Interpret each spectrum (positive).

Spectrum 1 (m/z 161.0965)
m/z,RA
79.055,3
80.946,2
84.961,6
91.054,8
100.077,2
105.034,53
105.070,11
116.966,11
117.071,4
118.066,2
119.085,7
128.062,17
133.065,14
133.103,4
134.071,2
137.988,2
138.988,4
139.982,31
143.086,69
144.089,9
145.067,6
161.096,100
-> Ion formula C11H13O+; adduct and structure open. Possibly formed in the source. Eluted at 290 s.

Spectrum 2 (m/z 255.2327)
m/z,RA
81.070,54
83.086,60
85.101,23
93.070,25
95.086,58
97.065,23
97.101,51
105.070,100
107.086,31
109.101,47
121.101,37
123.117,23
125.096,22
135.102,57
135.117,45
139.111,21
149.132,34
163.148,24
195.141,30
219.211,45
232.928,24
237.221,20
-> Fragments: 105.070 C8H9+, 95.086 C7H11+, 83.086 C6H11+, 81.070 C6H9+. Ion formula C16H31O2+; adduct and structure open. Likely class: Fatty Acyls. Eluted at 291 s.

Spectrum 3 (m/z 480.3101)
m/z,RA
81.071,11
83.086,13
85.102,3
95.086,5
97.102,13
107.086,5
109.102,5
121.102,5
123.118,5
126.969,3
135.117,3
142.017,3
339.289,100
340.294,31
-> Main product ions: 339.289 C21H39O3+, 97.102 C7H13+, 83.086 C6H11+. Fragments are those of a lysophosphatidylethanolamine. Mass fits LPE 18:1, C23H46NO7P, as [M+H]+. Eluted at 292 s.

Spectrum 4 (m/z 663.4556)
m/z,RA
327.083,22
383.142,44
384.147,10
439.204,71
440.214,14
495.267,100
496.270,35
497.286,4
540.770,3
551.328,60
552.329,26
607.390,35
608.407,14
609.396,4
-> Peaks explained: 495.267 C30H40O4P+, 439.204 C26H32O4P+. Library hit: Tris(2,4-di-tert-butylphenyl)phosphate; C42H63O4P; [M+H]+; P(=O)(Oc1ccc(C(C)(C)C)cc1C(C)(C)C)(Oc1ccc(C(C)(C)C)cc1C(C)(C)C)Oc1ccc(C(C)(C)C)cc1C(C)(C)C. Isomers are not excluded. Compound class: Organic acids and derivatives / Organic phosphoric acids and derivatives. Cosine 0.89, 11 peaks. Eluted at 292 s.

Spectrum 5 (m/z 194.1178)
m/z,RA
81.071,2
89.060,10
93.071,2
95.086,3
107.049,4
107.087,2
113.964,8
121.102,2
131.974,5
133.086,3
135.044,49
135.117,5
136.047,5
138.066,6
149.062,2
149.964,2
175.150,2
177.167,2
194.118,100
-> Fragments: 135.044 C8H7O2+, 107.049 C7H7O+, 95.086 C7H11+, 93.071 C7H9+. Ion formula C11H16NO2+; adduct and structure open. Eluted at 293 s.

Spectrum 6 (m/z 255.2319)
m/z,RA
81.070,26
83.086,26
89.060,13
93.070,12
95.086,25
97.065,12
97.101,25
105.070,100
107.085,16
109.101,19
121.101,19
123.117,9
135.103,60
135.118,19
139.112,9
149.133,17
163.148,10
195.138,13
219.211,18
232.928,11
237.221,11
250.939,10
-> Assigned ions: 105.070 C8H9+, 83.086 C6H11+, 81.070 C6H9+. Ion formula C16H31O2+; adduct and structure open. Eluted at 297 s.

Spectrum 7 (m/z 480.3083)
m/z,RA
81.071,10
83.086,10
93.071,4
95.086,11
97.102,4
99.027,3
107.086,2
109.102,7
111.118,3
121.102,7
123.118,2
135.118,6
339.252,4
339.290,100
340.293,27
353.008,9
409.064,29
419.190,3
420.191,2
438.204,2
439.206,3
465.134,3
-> Fragment formulas: 339.290 C21H39O3+, 95.086 C7H11+, 83.086 C6H11+, 81.071 C6H9+. Lipid: LPE 18:1 (C23H46NO7P, [M+H]+). Eluted at 298 s.

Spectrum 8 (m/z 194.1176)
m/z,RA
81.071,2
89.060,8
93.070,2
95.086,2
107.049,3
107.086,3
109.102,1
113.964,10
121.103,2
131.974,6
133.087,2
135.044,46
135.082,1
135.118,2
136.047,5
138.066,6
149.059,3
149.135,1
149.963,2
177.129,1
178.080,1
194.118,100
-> Peaks explained: 149.059 C9H9O2+, 135.044 C8H7O2+, 107.086 C8H11+, 107.049 C7H7O+. Ion formula C11H16NO2+; adduct and structure open. Eluted at 299 s.
Ranked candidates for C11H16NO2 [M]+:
- 12% (4-carboxyphenyl)methyl-trimethylazanium, C[N+](C)(C)Cc1ccc(C(=O)O)cc1
- 88% not listed

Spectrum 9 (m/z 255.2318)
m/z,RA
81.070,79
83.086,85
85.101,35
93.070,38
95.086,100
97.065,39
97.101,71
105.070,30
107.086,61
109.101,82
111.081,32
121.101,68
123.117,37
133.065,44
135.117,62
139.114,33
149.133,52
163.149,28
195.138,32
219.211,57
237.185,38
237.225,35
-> Fragment formulas: 109.101 C8H13+, 95.086 C7H11+, 83.086 C6H11+, 81.070 C6H9+. Ion formula C16H31O2+; adduct and structure open. Eluted at 303 s.

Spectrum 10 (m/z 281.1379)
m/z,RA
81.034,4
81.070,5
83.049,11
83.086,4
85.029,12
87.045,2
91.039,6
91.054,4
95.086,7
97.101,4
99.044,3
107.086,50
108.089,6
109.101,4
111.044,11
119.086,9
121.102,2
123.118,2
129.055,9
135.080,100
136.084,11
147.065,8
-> Fragments: 135.080 C9H11O+, 107.086 C8H11+. Ion formula C15H21O5+; adduct and structure open. Eluted at 304 s.
Ranked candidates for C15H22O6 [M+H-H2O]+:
- 9% Cc1ccc(C2OC(CO)C(O)C(C(O)CO)O2)cc1C
- 5% Cc1ccc(C2OCC(O)C(C(O)C(O)CO)O2)c(C)c1
- 86% not listed

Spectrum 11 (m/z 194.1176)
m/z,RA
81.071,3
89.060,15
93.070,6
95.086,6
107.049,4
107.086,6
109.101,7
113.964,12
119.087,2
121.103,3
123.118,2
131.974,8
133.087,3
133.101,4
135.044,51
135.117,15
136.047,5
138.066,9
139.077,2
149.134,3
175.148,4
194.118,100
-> Ion formula C11H16NO2+; adduct and structure open. Eluted at 305 s.

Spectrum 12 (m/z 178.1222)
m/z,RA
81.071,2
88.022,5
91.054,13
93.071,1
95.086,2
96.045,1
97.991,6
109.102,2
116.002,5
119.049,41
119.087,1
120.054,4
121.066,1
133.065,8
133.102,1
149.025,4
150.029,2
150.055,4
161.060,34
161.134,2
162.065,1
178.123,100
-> Ion formula C11H16NO+; adduct and structure open. Eluted at 310 s.

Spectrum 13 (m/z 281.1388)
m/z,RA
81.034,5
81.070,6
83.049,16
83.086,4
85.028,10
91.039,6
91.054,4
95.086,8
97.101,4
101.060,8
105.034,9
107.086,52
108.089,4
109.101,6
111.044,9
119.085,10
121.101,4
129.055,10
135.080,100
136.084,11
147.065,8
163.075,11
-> Fragments: 163.075 C10H11O2+, 135.080 C9H11O+, 129.055 C6H9O3+, 119.085 C9H11+, 107.086 C8H11+, 83.049 C5H7O+. Ion formula C15H21O5+; adduct and structure open. Eluted at 311 s.
Ranked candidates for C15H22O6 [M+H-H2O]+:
- 9% Cc1ccc(C2OC(CO)C(O)C(C(O)CO)O2)cc1C
- 5% Cc1ccc(C2OCC(O)C(C(O)C(O)CO)O2)c(C)c1
- 86% not listed

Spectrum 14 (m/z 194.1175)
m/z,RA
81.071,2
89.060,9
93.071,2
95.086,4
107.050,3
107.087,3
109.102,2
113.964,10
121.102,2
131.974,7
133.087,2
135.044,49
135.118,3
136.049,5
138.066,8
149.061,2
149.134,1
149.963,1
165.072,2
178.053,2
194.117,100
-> Main product ions: 135.044 C8H7O2+, 107.050 C7H7O+, 95.086 C7H11+, 93.071 C7H9+, 81.071 C6H9+. Ion formula C11H16NO2+; adduct and structure open. Eluted at 311 s.

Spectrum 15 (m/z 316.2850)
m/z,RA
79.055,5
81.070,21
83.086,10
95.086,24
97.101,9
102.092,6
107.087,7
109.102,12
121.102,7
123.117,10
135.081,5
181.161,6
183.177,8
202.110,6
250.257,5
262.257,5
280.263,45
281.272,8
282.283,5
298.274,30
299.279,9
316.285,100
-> C18H38NO3+; most likely C18H37NO3 as [M+H]+. No structure assigned. Eluted at 314 s.

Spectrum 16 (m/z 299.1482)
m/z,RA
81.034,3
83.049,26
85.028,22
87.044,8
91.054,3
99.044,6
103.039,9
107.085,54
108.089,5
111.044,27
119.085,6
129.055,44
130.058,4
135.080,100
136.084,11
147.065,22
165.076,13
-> Peaks explained: 135.080 C9H11O+, 129.055 C6H9O3+, 111.044 C6H7O2+, 107.085 C8H11+, 85.028 C4H5O2+, 83.049 C5H7O+. C15H23O6+; most likely C15H22O6 as [M+H]+. No structure assigned. Eluted at 316 s.
Ranked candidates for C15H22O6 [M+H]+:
- 9% Cc1ccc(C2OCC(O)C(C(O)C(O)CO)O2)cc1C
- 8% Cc1ccc(C2OC(CO)C(O)C(C(O)CO)O2)cc1C
- 6% Cc1ccc(C2OCC(O)C(C(O)C(O)CO)O2)c(C)c1
- 77% not listed

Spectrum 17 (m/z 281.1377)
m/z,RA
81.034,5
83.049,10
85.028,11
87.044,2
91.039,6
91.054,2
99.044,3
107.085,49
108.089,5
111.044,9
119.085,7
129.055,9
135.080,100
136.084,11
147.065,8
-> Assigned ions: 135.080 C9H11O+, 107.085 C8H11+. Ion formula C15H21O5+; adduct and structure open. Eluted at 317 s.
Ranked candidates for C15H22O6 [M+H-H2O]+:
- 9% Cc1ccc(C2OC(CO)C(O)C(C(O)CO)O2)cc1C
- 5% Cc1ccc(C2OCC(O)C(C(O)C(O)CO)O2)c(C)c1
- 86% not listed

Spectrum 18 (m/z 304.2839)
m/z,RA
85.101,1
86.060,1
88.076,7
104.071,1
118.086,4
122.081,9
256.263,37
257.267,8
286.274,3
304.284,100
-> Peaks explained: 256.263 C16H34NO+, 122.081 C4H12NO3+, 118.086 C5H12NO2+, 88.076 C4H10NO+. Ion formula C17H38NO3+; adduct and structure open. Likely class: Organonitrogen compounds. Eluted at 318 s.

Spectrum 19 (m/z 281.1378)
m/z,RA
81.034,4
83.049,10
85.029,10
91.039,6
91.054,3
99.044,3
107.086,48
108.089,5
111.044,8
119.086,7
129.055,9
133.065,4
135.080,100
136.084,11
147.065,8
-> Peaks explained: 135.080 C9H11O+, 107.086 C8H11+. Ion formula C15H21O5+; adduct and structure open. Eluted at 322 s.
Ranked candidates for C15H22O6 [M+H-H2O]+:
- 9% Cc1ccc(C2OC(CO)C(O)C(C(O)CO)O2)cc1C
- 5% Cc1ccc(C2OCC(O)C(C(O)C(O)CO)O2)c(C)c1
- 86% not listed

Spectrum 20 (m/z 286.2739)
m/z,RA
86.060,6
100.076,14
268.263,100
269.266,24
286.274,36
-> Assigned ions: 268.263 C17H34NO+, 100.076 C5H10NO+, 86.060 C4H8NO+. Ion formula C17H36NO2+; adduct and structure open. Eluted at 323 s.

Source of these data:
The study covers: Homo sapiens, Propionibacterium acnes
Mass spectrometer: Q Exactive
Preparation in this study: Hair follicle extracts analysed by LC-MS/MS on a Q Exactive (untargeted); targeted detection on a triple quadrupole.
Material: hair follicle extract
Study: hair follicles propimycin detection
Tags: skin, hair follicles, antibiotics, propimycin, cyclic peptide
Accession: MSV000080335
